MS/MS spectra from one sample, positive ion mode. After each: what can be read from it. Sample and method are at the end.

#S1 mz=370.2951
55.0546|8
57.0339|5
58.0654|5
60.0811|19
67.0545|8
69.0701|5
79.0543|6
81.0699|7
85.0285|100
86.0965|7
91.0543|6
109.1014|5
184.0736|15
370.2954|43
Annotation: Composition C21H40NO4+; not identified further. Class: Fatty Acyls. Eluted at 12.4 min.
Fragment ions: m/z 370.2954 C21H40NO4+ precursor | m/z 184.0736 C9H12O4+• | m/z 109.1014 C8H13+ | m/z 91.0543 C7H7+ | m/z 86.0965 C5H12N+ | m/z 85.0285 C4H5O2+ | m/z 81.0699 C6H9+ | m/z 79.0543 C6H7+ | m/z 69.0701 C5H9+ | m/z 67.0545 C5H7+ | m/z 60.0811 C3H10N+ | m/z 58.0654 C3H8N+ | m/z 57.0339 C3H5O+ | m/z 55.0546 C4H7+

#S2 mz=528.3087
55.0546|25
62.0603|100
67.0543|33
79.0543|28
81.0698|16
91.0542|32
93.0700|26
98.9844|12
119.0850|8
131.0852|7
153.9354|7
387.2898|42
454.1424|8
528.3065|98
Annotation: Level 3: LPE 22:5 | C27H46NO7P | [M+H]+. The chain is known only by its carbons and double bonds. Eluted at 12.4 min.
Fragment ions: m/z 528.3065 C27H47NO7P+ precursor | m/z 387.2898 C25H39O3+ | m/z 131.0852 C10H11+ | m/z 119.0850 C9H11+ | m/z 98.9844 H4O4P+ | m/z 93.0700 C7H9+ | m/z 91.0542 C7H7+ | m/z 81.0698 C6H9+ | m/z 79.0543 C6H7+ | m/z 67.0543 C5H7+ | m/z 62.0603 C2H8NO+ | m/z 55.0546 C4H7+

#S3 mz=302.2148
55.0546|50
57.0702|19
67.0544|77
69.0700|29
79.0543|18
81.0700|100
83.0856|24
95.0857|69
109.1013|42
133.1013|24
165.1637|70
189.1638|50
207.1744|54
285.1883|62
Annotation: Ion formula probably C16H32NO2S+. Eluted at 11.0 min.
Fragment ions: m/z 285.1883 C16H29O2S+ (NH3 lost) | m/z 207.1744 C14H23O+ (C2H9NOS lost) | m/z 189.1638 C14H21+ | m/z 165.1637 C12H21+ | m/z 133.1013 C10H13+ | m/z 109.1013 C8H13+ | m/z 95.0857 C7H11+ | m/z 83.0856 C6H11+ | m/z 81.0700 C6H9+ | m/z 79.0543 C6H7+ | m/z 69.0700 C5H9+ | m/z 67.0544 C5H7+ | m/z 57.0702 C4H9+ | m/z 55.0546 C4H7+

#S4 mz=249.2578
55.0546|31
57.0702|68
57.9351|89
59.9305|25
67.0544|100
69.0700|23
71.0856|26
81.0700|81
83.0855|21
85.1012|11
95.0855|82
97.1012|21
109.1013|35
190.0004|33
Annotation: Composition C18H33+; not identified further. Eluted at 12.9 min.
Fragment ions: m/z 109.1013 C8H13+ | m/z 97.1012 C7H13+ | m/z 95.0855 C7H11+ | m/z 85.1012 C6H13+ | m/z 83.0855 C6H11+ | m/z 81.0700 C6H9+ | m/z 71.0856 C5H11+ | m/z 69.0700 C5H9+ | m/z 67.0544 C5H7+ | m/z 57.0702 C4H9+ | m/z 55.0546 C4H7+

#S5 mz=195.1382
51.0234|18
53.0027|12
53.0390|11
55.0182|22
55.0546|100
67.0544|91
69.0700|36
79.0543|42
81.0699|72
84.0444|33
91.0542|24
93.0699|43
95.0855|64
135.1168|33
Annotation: Composition C12H19O2+; not identified further. Eluted at 11.0 min.
Fragment ions: m/z 135.1168 C10H15+ (C2H4O2 lost) | m/z 95.0855 C7H11+ | m/z 93.0699 C7H9+ | m/z 91.0542 C7H7+ | m/z 81.0699 C6H9+ | m/z 79.0543 C6H7+ | m/z 69.0700 C5H9+ | m/z 67.0544 C5H7+ | m/z 55.0546 C4H7+ | m/z 55.0182 C3H3O+ | m/z 53.0390 C4H5+ | m/z 53.0027 C3HO+ | m/z 51.0234 C4H3+

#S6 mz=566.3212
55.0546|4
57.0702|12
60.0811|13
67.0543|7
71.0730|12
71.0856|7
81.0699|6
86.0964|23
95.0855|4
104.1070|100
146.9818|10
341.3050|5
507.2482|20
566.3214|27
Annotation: Ion formula probably C28H50NNaO7P+. Another ion of the same compound would help confirm this. Eluted at 12.8 min.
Fragment ions: m/z 566.3214 C28H50NNaO7P+ precursor | m/z 507.2482 C25H41NaO7P+ (C3H9N lost) | m/z 341.3050 C21H41O3+ | m/z 146.9818 C2H5NaO4P+ | m/z 104.1070 C5H14NO+ | m/z 95.0855 C7H11+ | m/z 86.0964 C5H12N+ | m/z 81.0699 C6H9+ | m/z 71.0856 C5H11+ | m/z 67.0543 C5H7+ | m/z 60.0811 C3H10N+ | m/z 57.0702 C4H9+ | m/z 55.0546 C4H7+

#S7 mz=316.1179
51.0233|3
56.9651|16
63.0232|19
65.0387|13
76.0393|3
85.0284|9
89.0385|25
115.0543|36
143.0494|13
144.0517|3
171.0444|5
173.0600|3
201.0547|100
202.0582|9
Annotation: Composition C17H18NO5+; not identified further. Eluted at 9.2 min.
Fragment ions: m/z 201.0547 C12H9O3+ | m/z 171.0444 C11H7O2+ | m/z 143.0494 C10H7O+ | m/z 115.0543 C9H7+ | m/z 89.0385 C7H5+ | m/z 85.0284 C4H5O2+ | m/z 65.0387 C5H5+ | m/z 63.0232 C5H3+

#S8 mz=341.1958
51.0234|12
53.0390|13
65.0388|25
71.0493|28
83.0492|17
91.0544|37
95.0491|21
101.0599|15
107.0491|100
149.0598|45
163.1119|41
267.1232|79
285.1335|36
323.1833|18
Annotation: Composition C18H29O6+; not identified further. Eluted at 10.5 min.
Fragment ions: m/z 285.1335 C14H21O6+ (C4H8 lost) | m/z 267.1232 C14H19O5+ (C4H10O lost) | m/z 163.1119 C11H15O+ | m/z 149.0598 C9H9O2+ | m/z 107.0491 C7H7O+ | m/z 101.0599 C5H9O2+ | m/z 95.0491 C6H7O+ | m/z 91.0544 C7H7+ | m/z 83.0492 C5H7O+ | m/z 71.0493 C4H7O+ | m/z 65.0388 C5H5+ | m/z 53.0390 C4H5+ | m/z 51.0234 C4H3+

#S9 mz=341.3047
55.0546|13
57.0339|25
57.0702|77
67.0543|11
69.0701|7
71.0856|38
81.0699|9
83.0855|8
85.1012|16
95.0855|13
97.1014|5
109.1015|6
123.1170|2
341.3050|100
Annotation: Composition C21H41O3+; not identified further. Class: Glycerolipids. Eluted at 12.9 min.
Fragment ions: m/z 341.3050 C21H41O3+ precursor | m/z 109.1015 C8H13+ | m/z 97.1014 C7H13+ | m/z 95.0855 C7H11+ | m/z 85.1012 C6H13+ | m/z 83.0855 C6H11+ | m/z 81.0699 C6H9+ | m/z 71.0856 C5H11+ | m/z 69.0701 C5H9+ | m/z 67.0543 C5H7+ | m/z 57.0702 C4H9+ | m/z 57.0339 C3H5O+ | m/z 55.0546 C4H7+

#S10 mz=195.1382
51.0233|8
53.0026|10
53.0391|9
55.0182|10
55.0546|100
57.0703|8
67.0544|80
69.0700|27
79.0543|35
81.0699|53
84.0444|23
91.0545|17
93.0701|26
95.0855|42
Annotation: Composition C12H19O2+; not identified further. Eluted at 11.8 min.
Fragment ions: m/z 95.0855 C7H11+ | m/z 93.0701 C7H9+ | m/z 91.0545 C7H7+ | m/z 81.0699 C6H9+ | m/z 79.0543 C6H7+ | m/z 69.0700 C5H9+ | m/z 67.0544 C5H7+ | m/z 57.0703 C4H9+ | m/z 55.0546 C4H7+ | m/z 55.0182 C3H3O+ | m/z 53.0391 C4H5+ | m/z 53.0026 C3HO+ | m/z 51.0233 C4H3+

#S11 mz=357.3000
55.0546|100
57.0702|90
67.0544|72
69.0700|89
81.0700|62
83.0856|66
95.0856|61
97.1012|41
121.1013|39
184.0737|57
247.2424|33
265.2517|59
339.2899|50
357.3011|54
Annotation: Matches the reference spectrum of MG 18:1: C21H40O4, ion [M+H]+. Class: monoacylglycerol. Eluted at 12.9 min.
Fragment ions: m/z 357.3011 C21H41O4+ precursor | m/z 339.2899 C21H39O3+ (H2O lost) | m/z 265.2517 C18H33O+ (C3H8O3 lost) | m/z 247.2424 C18H31+ | m/z 121.1013 C9H13+ | m/z 97.1012 C7H13+ | m/z 95.0856 C7H11+ | m/z 83.0856 C6H11+ | m/z 81.0700 C6H9+ | m/z 69.0700 C5H9+ | m/z 67.0544 C5H7+ | m/z 57.0702 C4H9+ | m/z 55.0546 C4H7+

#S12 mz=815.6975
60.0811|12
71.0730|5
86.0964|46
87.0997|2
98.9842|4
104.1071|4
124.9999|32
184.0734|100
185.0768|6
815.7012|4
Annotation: Fragments are those of a sphingomyelin. Mass fits SM 42:1;O2, C47H95N2O6P, as [M+H]+. Eluted at 12.9 min.
Fragment ions: m/z 815.7012 C47H96N2O6P+ precursor | m/z 184.0734 C5H15NO4P+ | m/z 124.9999 C2H6O4P+ | m/z 98.9842 H4O4P+ | m/z 86.0964 C5H12N+ | m/z 60.0811 C3H10N+

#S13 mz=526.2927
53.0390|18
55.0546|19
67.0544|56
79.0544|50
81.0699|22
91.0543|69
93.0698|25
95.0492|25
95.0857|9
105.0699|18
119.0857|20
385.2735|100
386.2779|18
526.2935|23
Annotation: Composition C27H45NO7P+; not identified further. Class: Glycerophospholipids. Eluted at 11.8 min.
Fragment ions: m/z 526.2935 C27H45NO7P+ precursor | m/z 385.2735 C25H37O3+ | m/z 119.0857 C9H11+ | m/z 105.0699 C8H9+ | m/z 95.0857 C7H11+ | m/z 95.0492 C6H7O+ | m/z 93.0698 C7H9+ | m/z 91.0543 C7H7+ | m/z 81.0699 C6H9+ | m/z 79.0544 C6H7+ | m/z 67.0544 C5H7+ | m/z 55.0546 C4H7+ | m/z 53.0390 C4H5+

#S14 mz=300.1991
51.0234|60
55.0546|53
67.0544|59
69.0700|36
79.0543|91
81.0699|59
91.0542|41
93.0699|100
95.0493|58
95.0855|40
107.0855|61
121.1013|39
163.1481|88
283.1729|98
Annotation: Composition C16H30NO2S+; not identified further. Eluted at 10.2 min.
Fragment ions: m/z 283.1729 C16H27O2S+ (NH3 lost) | m/z 163.1481 C12H19+ | m/z 121.1013 C9H13+ | m/z 107.0855 C8H11+ | m/z 95.0855 C7H11+ | m/z 95.0493 C6H7O+ | m/z 93.0699 C7H9+ | m/z 91.0542 C7H7+ | m/z 81.0699 C6H9+ | m/z 79.0543 C6H7+ | m/z 69.0700 C5H9+ | m/z 67.0544 C5H7+ | m/z 55.0546 C4H7+ | m/z 51.0234 C4H3+

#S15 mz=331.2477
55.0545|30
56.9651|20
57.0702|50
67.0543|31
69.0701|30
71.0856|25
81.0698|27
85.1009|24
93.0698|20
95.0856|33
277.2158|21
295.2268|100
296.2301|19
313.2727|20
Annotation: C18H35O5+; most likely C18H34O5 as [M+H]+. No structure assigned. Eluted at 9.4 min.
Fragment ions: m/z 295.2268 C18H31O3+ (2 H2O lost) | m/z 277.2158 C18H29O2+ (3 H2O lost) | m/z 95.0856 C7H11+ | m/z 93.0698 C7H9+ | m/z 85.1009 C6H13+ | m/z 81.0698 C6H9+ | m/z 71.0856 C5H11+ | m/z 69.0701 C5H9+ | m/z 67.0543 C5H7+ | m/z 57.0702 C4H9+ | m/z 55.0545 C4H7+

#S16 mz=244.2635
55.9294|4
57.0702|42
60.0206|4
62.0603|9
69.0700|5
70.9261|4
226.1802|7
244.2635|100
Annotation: C15H34NO+; most likely C15H33NO as [M+H]+. No structure assigned. Eluted at 11.7 min.
Fragment ions: m/z 244.2635 C15H34NO+ precursor | m/z 69.0700 C5H9+ | m/z 62.0603 C2H8NO+ | m/z 57.0702 C4H9+
Chance of each structure for C15H33NO [M+H]+: 17% laurixamine, CCCCCCCCCCCCOCCCN | 5% 2-tridecoxyethanamine, CCCCCCCCCCCCCOCCN | 78% other

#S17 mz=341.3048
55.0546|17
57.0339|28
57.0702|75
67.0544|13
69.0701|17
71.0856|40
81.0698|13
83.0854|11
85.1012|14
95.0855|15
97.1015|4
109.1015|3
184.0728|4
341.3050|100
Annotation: Composition C21H41O3+; not identified further. Eluted at 12.5 min.
Fragment ions: m/z 341.3050 C21H41O3+ precursor | m/z 97.1015 C7H13+ | m/z 95.0855 C7H11+ | m/z 85.1012 C6H13+ | m/z 83.0854 C6H11+ | m/z 81.0698 C6H9+ | m/z 71.0856 C5H11+ | m/z 69.0701 C5H9+ | m/z 67.0544 C5H7+ | m/z 57.0702 C4H9+ | m/z 57.0339 C3H5O+ | m/z 55.0546 C4H7+

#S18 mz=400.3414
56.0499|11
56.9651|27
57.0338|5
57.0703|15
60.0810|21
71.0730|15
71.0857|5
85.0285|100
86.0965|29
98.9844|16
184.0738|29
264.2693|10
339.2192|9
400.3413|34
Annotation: Composition C23H46NO4+; not identified further. Class: Fatty Acyls. Eluted at 11.7 min.
Fragment ions: m/z 400.3413 C23H46NO4+ precursor | m/z 264.2693 C18H34N+ | m/z 86.0965 C5H12N+ | m/z 85.0285 C4H5O2+ | m/z 71.0857 C5H11+ | m/z 60.0810 C3H10N+ | m/z 57.0703 C4H9+ | m/z 57.0338 C3H5O+ | m/z 56.0499 C3H6N+

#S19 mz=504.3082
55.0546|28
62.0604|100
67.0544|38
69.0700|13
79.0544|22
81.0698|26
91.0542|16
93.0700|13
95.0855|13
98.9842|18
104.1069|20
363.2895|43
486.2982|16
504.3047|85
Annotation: LPE 20:3, C25H46NO7P, [M+H]+; lysophosphatidylethanolamine by its class-specific fragments. Eluted at 12.6 min.
Fragment ions: m/z 504.3047 C25H47NO7P+ precursor | m/z 486.2982 C25H45NO6P+ (H2O lost) | m/z 363.2895 C23H39O3+ | m/z 98.9842 H4O4P+ | m/z 95.0855 C7H11+ | m/z 93.0700 C7H9+ | m/z 91.0542 C7H7+ | m/z 81.0698 C6H9+ | m/z 79.0544 C6H7+ | m/z 69.0700 C5H9+ | m/z 67.0544 C5H7+ | m/z 62.0604 C2H8NO+ | m/z 55.0546 C4H7+

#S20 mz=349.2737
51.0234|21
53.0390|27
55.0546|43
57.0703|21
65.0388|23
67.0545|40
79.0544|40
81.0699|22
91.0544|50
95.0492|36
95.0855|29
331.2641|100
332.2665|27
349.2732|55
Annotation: Composition C22H37O3+; not identified further. Eluted at 13.6 min.
Fragment ions: m/z 349.2732 C22H37O3+ precursor | m/z 331.2641 C22H35O2+ (H2O lost) | m/z 95.0855 C7H11+ | m/z 95.0492 C6H7O+ | m/z 91.0544 C7H7+ | m/z 81.0699 C6H9+ | m/z 79.0544 C6H7+ | m/z 67.0545 C5H7+ | m/z 65.0388 C5H5+ | m/z 57.0703 C4H9+ | m/z 55.0546 C4H7+ | m/z 53.0390 C4H5+ | m/z 51.0234 C4H3+

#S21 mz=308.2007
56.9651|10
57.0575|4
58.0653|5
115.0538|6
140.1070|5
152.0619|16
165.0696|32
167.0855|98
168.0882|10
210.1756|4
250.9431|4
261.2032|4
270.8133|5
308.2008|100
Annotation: Composition C21H26NO+; not identified further. Class: Benzene and substituted derivatives. Eluted at 9.4 min.
Fragment ions: m/z 308.2008 C21H26NO+ precursor | m/z 167.0855 C13H11+ | m/z 165.0696 C13H9+ | m/z 152.0619 C12H8+• | m/z 140.1070 C8H14NO+ | m/z 115.0538 C9H7+ | m/z 58.0653 C3H8N+

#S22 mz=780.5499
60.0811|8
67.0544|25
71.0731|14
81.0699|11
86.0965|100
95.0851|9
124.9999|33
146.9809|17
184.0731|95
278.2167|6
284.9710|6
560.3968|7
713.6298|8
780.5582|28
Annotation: Composition C42H80NNaO8P+; not identified further. Class: Glycerophospholipids. Another ion of the same compound would help confirm this. Eluted at 11.5 min.
Fragment ions: m/z 780.5582 C42H80NNaO8P+ precursor | m/z 146.9809 C2H5NaO4P+ | m/z 95.0851 C7H11+ | m/z 86.0965 C5H12N+ | m/z 81.0699 C6H9+ | m/z 67.0544 C5H7+ | m/z 60.0811 C3H10N+

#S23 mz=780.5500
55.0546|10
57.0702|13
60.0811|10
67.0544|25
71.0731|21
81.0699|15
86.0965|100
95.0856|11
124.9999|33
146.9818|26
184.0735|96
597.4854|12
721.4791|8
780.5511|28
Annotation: Composition C42H80NNaO8P+; not identified further. Class: Glycerophospholipids. Another ion of the same compound would help confirm this. Eluted at 12.3 min.
Fragment ions: m/z 780.5511 C42H80NNaO8P+ precursor | m/z 721.4791 C39H71NaO8P+ (C3H9N lost) | m/z 146.9818 C2H5NaO4P+ | m/z 95.0856 C7H11+ | m/z 86.0965 C5H12N+ | m/z 81.0699 C6H9+ | m/z 67.0544 C5H7+ | m/z 60.0811 C3H10N+ | m/z 57.0702 C4H9+ | m/z 55.0546 C4H7+

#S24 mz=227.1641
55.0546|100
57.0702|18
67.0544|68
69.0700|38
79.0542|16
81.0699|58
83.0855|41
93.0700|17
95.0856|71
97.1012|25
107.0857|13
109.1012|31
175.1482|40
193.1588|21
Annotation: Composition C13H23O3+; not identified further. Eluted at 9.9 min.
Fragment ions: m/z 109.1012 C8H13+ | m/z 107.0857 C8H11+ | m/z 97.1012 C7H13+ | m/z 95.0856 C7H11+ | m/z 93.0700 C7H9+ | m/z 83.0855 C6H11+ | m/z 81.0699 C6H9+ | m/z 79.0542 C6H7+ | m/z 69.0700 C5H9+ | m/z 67.0544 C5H7+ | m/z 57.0702 C4H9+ | m/z 55.0546 C4H7+

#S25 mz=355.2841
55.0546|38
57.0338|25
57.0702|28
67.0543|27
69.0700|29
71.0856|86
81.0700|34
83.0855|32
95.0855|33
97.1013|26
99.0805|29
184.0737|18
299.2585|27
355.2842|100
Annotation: Composition C21H39O4+; not identified further. Eluted at 13.1 min.
Fragment ions: m/z 355.2842 C21H39O4+ precursor | m/z 299.2585 C18H35O3+ (C3H4O lost) | m/z 99.0805 C6H11O+ | m/z 97.1013 C7H13+ | m/z 95.0855 C7H11+ | m/z 83.0855 C6H11+ | m/z 81.0700 C6H9+ | m/z 71.0856 C5H11+ | m/z 69.0700 C5H9+ | m/z 67.0543 C5H7+ | m/z 57.0702 C4H9+ | m/z 57.0338 C3H5O+ | m/z 55.0546 C4H7+

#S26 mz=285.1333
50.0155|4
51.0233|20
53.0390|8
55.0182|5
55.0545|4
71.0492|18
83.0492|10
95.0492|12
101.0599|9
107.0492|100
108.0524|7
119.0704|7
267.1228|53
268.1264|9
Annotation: Composition C14H21O6+; not identified further. Eluted at 10.5 min.
Fragment ions: m/z 267.1228 C14H19O5+ (H2O lost) | m/z 119.0704 C5H11O3+ | m/z 107.0492 C7H7O+ | m/z 101.0599 C5H9O2+ | m/z 95.0492 C6H7O+ | m/z 83.0492 C5H7O+ | m/z 71.0492 C4H7O+ | m/z 55.0545 C4H7+ | m/z 55.0182 C3H3O+ | m/z 53.0390 C4H5+ | m/z 51.0233 C4H3+

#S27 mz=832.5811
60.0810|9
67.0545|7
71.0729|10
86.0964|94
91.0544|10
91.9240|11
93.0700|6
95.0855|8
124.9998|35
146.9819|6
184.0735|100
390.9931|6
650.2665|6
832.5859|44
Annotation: [M+H]+ of PC 40:7, C48H82NO8P. Eluted at 14.1 min.
Fragment ions: m/z 832.5859 C48H83NO8P+ precursor | m/z 184.0735 C5H15NO4P+ | m/z 124.9998 C2H6O4P+ | m/z 95.0855 C7H11+ | m/z 93.0700 C7H9+ | m/z 91.0544 C7H7+ | m/z 86.0964 C5H12N+ | m/z 67.0545 C5H7+ | m/z 60.0810 C3H10N+

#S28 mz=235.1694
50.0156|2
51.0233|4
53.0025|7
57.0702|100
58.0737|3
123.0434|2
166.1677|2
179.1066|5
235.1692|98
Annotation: Composition C15H23O2+; not identified further. Eluted at 12.5 min.
Fragment ions: m/z 235.1692 C15H23O2+ precursor | m/z 179.1066 C11H15O2+ (C4H8 lost) | m/z 57.0702 C4H9+ | m/z 53.0025 C3HO+ | m/z 51.0233 C4H3+

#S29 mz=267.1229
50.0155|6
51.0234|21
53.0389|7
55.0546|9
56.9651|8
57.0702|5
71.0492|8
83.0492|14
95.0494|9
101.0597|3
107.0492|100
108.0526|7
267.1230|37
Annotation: Composition C14H19O5+; not identified further. Eluted at 10.5 min.
Fragment ions: m/z 267.1230 C14H19O5+ precursor | m/z 107.0492 C7H7O+ | m/z 95.0494 C6H7O+ | m/z 83.0492 C5H7O+ | m/z 71.0492 C4H7O+ | m/z 57.0702 C4H9+ | m/z 55.0546 C4H7+ | m/z 53.0389 C4H5+ | m/z 51.0234 C4H3+

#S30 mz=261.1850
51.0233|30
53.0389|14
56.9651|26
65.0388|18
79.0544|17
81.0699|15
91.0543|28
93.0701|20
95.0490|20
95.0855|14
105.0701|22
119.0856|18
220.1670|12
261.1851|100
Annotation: Composition C17H25O2+; not identified further. Eluted at 11.2 min.
Fragment ions: m/z 261.1851 C17H25O2+ precursor | m/z 119.0856 C9H11+ | m/z 105.0701 C8H9+ | m/z 95.0855 C7H11+ | m/z 95.0490 C6H7O+ | m/z 93.0701 C7H9+ | m/z 91.0543 C7H7+ | m/z 81.0699 C6H9+ | m/z 79.0544 C6H7+ | m/z 65.0388 C5H5+ | m/z 53.0389 C4H5+ | m/z 51.0233 C4H3+

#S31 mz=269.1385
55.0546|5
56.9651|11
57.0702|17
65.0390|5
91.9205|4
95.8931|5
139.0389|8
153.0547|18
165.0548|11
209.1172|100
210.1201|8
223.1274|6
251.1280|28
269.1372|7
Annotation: Composition C14H21O5+; not identified further. Eluted at 10.5 min.
Fragment ions: m/z 269.1372 C14H21O5+ precursor | m/z 251.1280 C14H19O4+ (H2O lost) | m/z 209.1172 C12H17O3+ (C2H4O2 lost) | m/z 165.0548 C9H9O3+ | m/z 153.0547 C8H9O3+ | m/z 139.0389 C7H7O3+ | m/z 65.0390 C5H5+ | m/z 57.0702 C4H9+ | m/z 55.0546 C4H7+

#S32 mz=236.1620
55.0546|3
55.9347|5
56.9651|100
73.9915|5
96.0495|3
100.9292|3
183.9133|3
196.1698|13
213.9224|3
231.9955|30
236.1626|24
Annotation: No annotation. Eluted at 9.1 min.

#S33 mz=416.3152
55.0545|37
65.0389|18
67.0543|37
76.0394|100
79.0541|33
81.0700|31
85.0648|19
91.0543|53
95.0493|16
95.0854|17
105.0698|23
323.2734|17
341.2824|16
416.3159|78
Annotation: Composition C26H42NO3+; not identified further. Class: Steroids and steroid derivatives. Eluted at 9.5 min.
Fragment ions: m/z 416.3159 C26H42NO3+ precursor | m/z 323.2734 C24H35+ (C2H7NO3 lost) | m/z 105.0698 C8H9+ | m/z 95.0854 C7H11+ | m/z 95.0493 C6H7O+ | m/z 91.0543 C7H7+ | m/z 85.0648 C5H9O+ | m/z 81.0700 C6H9+ | m/z 79.0541 C6H7+ | m/z 76.0394 C2H6NO2+ | m/z 67.0543 C5H7+ | m/z 65.0389 C5H5+ | m/z 55.0545 C4H7+

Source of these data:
Organism or sample type: Homo sapiens
MS platform: Q Exactive
Sample: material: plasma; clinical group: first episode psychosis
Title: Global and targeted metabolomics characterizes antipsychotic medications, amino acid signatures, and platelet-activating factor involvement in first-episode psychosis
